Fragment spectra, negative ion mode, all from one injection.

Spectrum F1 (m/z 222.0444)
{222.044, 1.00} <C7H12NO5S- precursor>
{180.033, 0.03} <C5H10NO4S- (loss of C2H2O)>
{152.917, 0.01}
{142.051, 0.01}
{114.056, 0.01}
{78.986, 0.19} <CH3O2S->
{63.962, 0.01}
-> The ion is C7H12NO5S-. Likely class: Carboxylic acids and derivatives. Estimated probability 1.00. CE 10.

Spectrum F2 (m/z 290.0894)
{200.057, 0.02}
{170.046, 0.04}
{128.035, 1.00} <C5H6NO3->
{101.024, 0.02}
-> Ion C11H16NO8-, likely [M-H]- of C11H17NO8; structure open. Likely class: Carboxylic acids and derivatives. Estimated probability 0.97. CE 40.
Ranked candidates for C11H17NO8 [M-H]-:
N-Fructosyl pyroglutamate, O=C(O)C1CCC(=O)N1CC1(O)OC(CO)C(O)C1O 30%
O=C(O)C1CCC(=O)N1CC1(O)OCC(O)C(O)C1O 17%
O=C(CN1C(=O)CCC1C(=O)O)C(O)C(O)C(O)CO 5%
none of these 48%

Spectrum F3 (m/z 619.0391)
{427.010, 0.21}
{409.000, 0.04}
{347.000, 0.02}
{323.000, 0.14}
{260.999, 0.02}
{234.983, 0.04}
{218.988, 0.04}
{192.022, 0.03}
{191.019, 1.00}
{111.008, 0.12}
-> No annotation. CE 30.

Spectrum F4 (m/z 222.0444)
{222.044, 0.31} <C7H12NO5S- precursor>
{180.033, 0.09} <C5H10NO4S- (loss of C2H2O)>
{152.917, 0.03}
{98.061, 0.03}
{78.985, 1.00} <CH3O2S->
{63.962, 0.07}
-> The ion is C7H12NO5S-. Likely class: Carboxylic acids and derivatives. Estimated probability 1.00. CE 20.

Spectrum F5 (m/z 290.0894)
{200.057, 0.18} <C8H10NO5- (loss of C3H6O3)>
{199.988, 0.03}
{170.046, 0.06} <C7H8NO4->
{168.067, 0.02}
{155.951, 0.02}
{128.035, 1.00} <C5H6NO3->
{101.024, 0.03}
-> Ion C11H16NO8-, likely [M-H]- of C11H17NO8; structure open. Likely class: Carboxylic acids and derivatives. Estimated probability 0.99. CE 30.
Ranked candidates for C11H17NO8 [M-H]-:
N-Fructosyl pyroglutamate, O=C(O)C1CCC(=O)N1CC1(O)OC(CO)C(O)C1O 30%
O=C(O)C1CCC(=O)N1CC1(O)OCC(O)C(O)C1O 17%
O=C(CN1C(=O)CCC1C(=O)O)C(O)C(O)C(O)CO 5%
none of these 48%

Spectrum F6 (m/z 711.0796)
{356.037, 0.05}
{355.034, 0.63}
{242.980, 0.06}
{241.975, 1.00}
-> No confident match or formula. CE 30.

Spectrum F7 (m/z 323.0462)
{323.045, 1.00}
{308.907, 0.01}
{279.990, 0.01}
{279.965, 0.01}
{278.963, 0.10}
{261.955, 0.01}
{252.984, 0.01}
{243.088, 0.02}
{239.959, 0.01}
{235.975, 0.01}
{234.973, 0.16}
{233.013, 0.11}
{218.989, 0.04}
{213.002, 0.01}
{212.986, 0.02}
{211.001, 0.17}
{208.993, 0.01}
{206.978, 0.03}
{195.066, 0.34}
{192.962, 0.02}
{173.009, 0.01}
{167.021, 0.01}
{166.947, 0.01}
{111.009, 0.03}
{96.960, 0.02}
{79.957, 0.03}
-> Not annotated. CE 15.

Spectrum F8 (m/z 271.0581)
{271.057, 1.00} <C10H11N2O7- precursor>
{253.047, 0.05} <C10H9N2O6- (loss of H2O)>
{227.067, 0.06} <C9H11N2O5- (loss of CO2)>
{225.052, 0.02} <C9H9N2O5- (loss of CH2O2)>
{209.057, 0.01}
{183.077, 0.01}
{173.057, 0.01}
{168.030, 0.21} <C7H6NO4->
{155.046, 0.07} <C6H7N2O3->
{115.004, 0.16} <C4H3O4->
{96.009, 0.04} <C4H2NO2->
{71.014, 0.01}
-> The ion is best explained as C10H11N2O7-. CE 10.

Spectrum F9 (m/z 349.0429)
{269.031, 0.37} <C11H9O8- (loss of CH4O4)>
{251.020, 0.04} <C11H7O7- (loss of CH6O5)>
{225.041, 0.12} <C10H9O6->
{207.030, 0.04}
{197.046, 0.13} <C9H9O5->
{183.030, 0.09} <C8H7O5->
{181.051, 0.19} <C9H9O4->
{175.025, 0.09} <C6H7O6->
{163.040, 0.05} <C9H7O3->
{157.014, 1.00} <C6H5O5->
{155.071, 0.03}
{154.999, 0.14}
{153.056, 0.66} <C8H9O3->
{139.040, 0.09} <C7H7O3->
{137.061, 0.43} <C8H9O2->
{135.045, 0.02}
{129.019, 0.09} <C5H5O4->
{125.024, 0.14} <C6H5O3->
{122.037, 0.05}
{120.012, 0.05}
{113.024, 0.08} <C5H5O3->
{111.081, 0.02}
{111.009, 0.32} <C5H3O3->
{109.066, 0.34} <C7H9O->
{95.050, 0.08} <C6H7O->
{93.071, 0.03}
{85.029, 0.08} <C4H5O2->
{69.035, 0.06} <C4H5O->
-> Ion C12H13O12-, likely [M-H]- of C12H14O12; structure open. Likely class: Carboxylic acids and derivatives. Estimated probability 1.00. CE 30.

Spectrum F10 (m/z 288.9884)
{271.058, 0.03}
{191.020, 1.00} <C6H7O7- (loss of H2O4S)>
{184.977, 0.02}
{167.021, 0.06}
{111.009, 0.08} <C5H3O3->
{96.960, 0.25} <HO4S->
-> The ion is C6H9O11S-. Estimated probability 0.98. CE 15.

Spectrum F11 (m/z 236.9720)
{236.971, 1.00} <C6H5O8S- precursor>
{194.021, 0.01}
{157.014, 0.64} <C6H5O5- (loss of SO3)>
{154.999, 0.03}
{127.004, 0.02}
{124.007, 0.02}
{113.024, 0.05} <C5H5O3->
{96.960, 0.14} <HO4S->
{87.009, 0.02}
-> Ion C6H5O8S-, likely [M-H]- of C6H6O8S; structure open. Estimated probability 0.97. CE 15.

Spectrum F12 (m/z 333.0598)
{333.059, 1.00} <C9H18O11P- precursor>
{273.038, 0.01} <C7H14O9P- (loss of C2H4O2)>
{171.006, 0.03} <C3H8O6P->
{152.995, 0.01} <C3H6O5P->
{124.991, 0.01}
-> The ion is C9H18O11P-. Estimated probability 0.92. CE 10.

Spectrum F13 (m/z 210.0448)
{210.044, 1.00} <C6H12NO5S- precursor>
{152.002, 0.10} <C3H6NO4S- (loss of C3H6O)>
{124.007, 0.12} <C2H6NO3S- (loss of C4H6O2)>
{106.981, 0.02} <C2H3O3S->
{80.965, 0.01} <HO3S->
{79.957, 0.01}
-> Ion C6H12NO5S-, likely [M-H]- of C6H13NO5S; structure open. Likely class: Organic sulfonic acids and derivatives. Estimated probability 1.00. CE 20.
Ranked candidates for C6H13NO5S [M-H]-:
2-(2-hydroxybutanoylamino)ethanesulfonic acid, CCC(O)C(=O)NCCS(=O)(=O)O (in silico) 5%
CC(C)(O)C(=O)NCCS(=O)(=O)O (in silico) 5%
none of these 90%

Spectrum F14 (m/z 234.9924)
{234.992, 0.26} <C7H7O7S- precursor>
{190.966, 0.06} <C5H3O6S- (loss of C2H4O)>
{155.035, 1.00} <C7H7O4- (loss of SO3)>
{111.009, 0.17} <C5H3O3->
{96.960, 0.26} <HO4S->
-> Ion C7H7O7S-, likely [M-H]- of C7H8O7S; structure open. Estimated probability 0.97. CE 20.

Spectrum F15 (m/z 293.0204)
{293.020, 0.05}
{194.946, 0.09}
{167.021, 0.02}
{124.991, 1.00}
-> No annotation. CE 10.

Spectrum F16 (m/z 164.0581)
{164.058, 1.00} <C6H6N5O- precursor>
{149.034, 0.01} <C5H3N5O-•>
{147.031, 0.01}
{136.040, 0.01}
{121.052, 0.01} <C5H5N4- (loss of HNCO)>
-> Ion C6H6N5O-, likely [M-H]- of C6H7N5O; structure open. Estimated probability 0.95. CE 10.
Ranked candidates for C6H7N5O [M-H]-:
6-amino-4,7-dihydro-1H-pyrimido[5,4-d]pyrimidin-8-one, Nc1nc2c(c(=O)[nH]1)NC=NC2 18%
3-Methyl-guanine, Cn1c(N)nc(=O)c2[nH]cnc21 10%
2-amino-7,8-dihydro-3H-pteridin-4-one, Nc1nc2c(c(=O)[nH]1)N=CCN2 9%
none of these 63%

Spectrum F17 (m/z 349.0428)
{331.031, 0.08} <C12H11O11- (loss of H2O)>
{313.021, 0.07} <C12H9O10- (loss of 2 H2O)>
{269.031, 1.00} <C11H9O8- (loss of CH4O4)>
{251.020, 0.10} <C11H7O7- (loss of CH6O5)>
{225.041, 0.21} <C10H9O6->
{214.978, 0.03}
{207.030, 0.05} <C10H7O5->
{206.049, 0.03}
{197.046, 0.19} <C9H9O5->
{183.030, 0.10} <C8H7O5->
{181.051, 0.25} <C9H9O4->
{175.025, 0.12} <C6H7O6->
{163.040, 0.04}
{157.014, 0.84} <C6H5O5->
{154.999, 0.14}
{153.056, 0.57} <C8H9O3->
{139.040, 0.05} <C7H7O3->
{137.061, 0.35} <C8H9O2->
{129.019, 0.09} <C5H5O4->
{125.024, 0.09} <C6H5O3->
{122.037, 0.03}
{120.012, 0.05}
{113.024, 0.04}
{111.009, 0.23} <C5H3O3->
{109.066, 0.16} <C7H9O->
{95.050, 0.04} <C6H7O->
{85.029, 0.04} <C4H5O2->
{80.965, 0.03}
-> Ion C12H13O12-, likely [M-H]- of C12H14O12; structure open. Likely class: Carboxylic acids and derivatives. Estimated probability 1.00. CE 25.

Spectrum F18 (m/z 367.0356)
{367.034, 1.00} <C12H15O11S- precursor>
{348.997, 0.01}
{308.907, 0.01}
{287.078, 0.03} <C12H15O8- (loss of SO3)>
{263.876, 0.01}
{262.878, 0.01}
{248.024, 0.01}
{214.036, 0.02}
{212.986, 0.03} <C8H5O5S->
{204.981, 0.10} <C6H5O6S->
{203.973, 0.05} <C6H4O6S-•>
{202.018, 0.01}
{196.025, 0.06}
{170.046, 0.02}
{168.030, 0.01}
{167.035, 0.03} <C8H7O4->
{164.895, 0.01}
{152.035, 0.01}
{151.984, 0.01}
{149.024, 0.01} <C8H5O3->
{141.019, 0.01}
{140.017, 0.01}
{125.024, 0.25} <C6H5O3->
{123.009, 0.01}
{120.012, 0.01}
{96.960, 0.01} <HO4S->
{79.957, 0.01}
{74.007, 0.01}
-> Ion C12H15O11S-, likely [M-H]- of C12H16O11S; structure open. Estimated probability 0.91. CE 25.

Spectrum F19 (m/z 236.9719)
{236.971, 0.03} <C6H5O8S- precursor>
{157.014, 1.00} <C6H5O5- (loss of SO3)>
{154.999, 0.02}
{139.004, 0.02}
{127.004, 0.53} <C5H3O4->
{124.007, 0.05}
{113.024, 0.05} <C5H5O3->
{96.960, 0.21} <HO4S->
{87.009, 0.09} <C3H3O3->
{68.998, 0.02}
-> Ion C6H5O8S-, likely [M-H]- of C6H6O8S; structure open. Estimated probability 0.97. CE 30.

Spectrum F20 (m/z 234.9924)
{234.993, 0.02} <C7H7O7S- precursor>
{190.994, 0.04}
{190.966, 0.04}
{162.893, 0.02}
{155.035, 0.89} <C7H7O4- (loss of SO3)>
{147.004, 0.02}
{140.011, 0.02}
{137.024, 0.02}
{111.009, 1.00} <C5H3O3->
{96.960, 0.31} <HO4S->
{83.014, 0.04} <C4H3O2->
{55.019, 0.03}
-> Ion C7H7O7S-, likely [M-H]- of C7H8O7S; structure open. Estimated probability 0.94. CE 30.

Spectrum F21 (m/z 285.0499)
{266.832, 0.10}
{188.076, 0.06}
{187.072, 1.00} <C7H11N2O4- (loss of H3PO4)>
{186.865, 0.04}
{96.969, 0.07} <H2O4P->
-> Ion C7H14N2O8P-, likely [M-H]- of C7H15N2O8P; structure open. Estimated probability 0.95. CE 10.
Ranked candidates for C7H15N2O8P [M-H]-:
Glycineamide ribonucleotide, NCC(=O)NC1OC(COP(=O)(O)O)C(O)C1O 46%
none of these 54%

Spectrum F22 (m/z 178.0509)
{178.051, 0.65} <C9H8NO3- precursor>
{160.842, 0.03}
{159.878, 0.19}
{141.868, 0.26}
{135.064, 0.04}
{134.061, 1.00} <C8H8NO- (loss of CO2)>
{132.045, 0.02}
{78.959, 0.05}
-> The ion is C9H8NO3-. Estimated probability 0.99. CE 20.

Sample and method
Study organism: Homo sapiens
Data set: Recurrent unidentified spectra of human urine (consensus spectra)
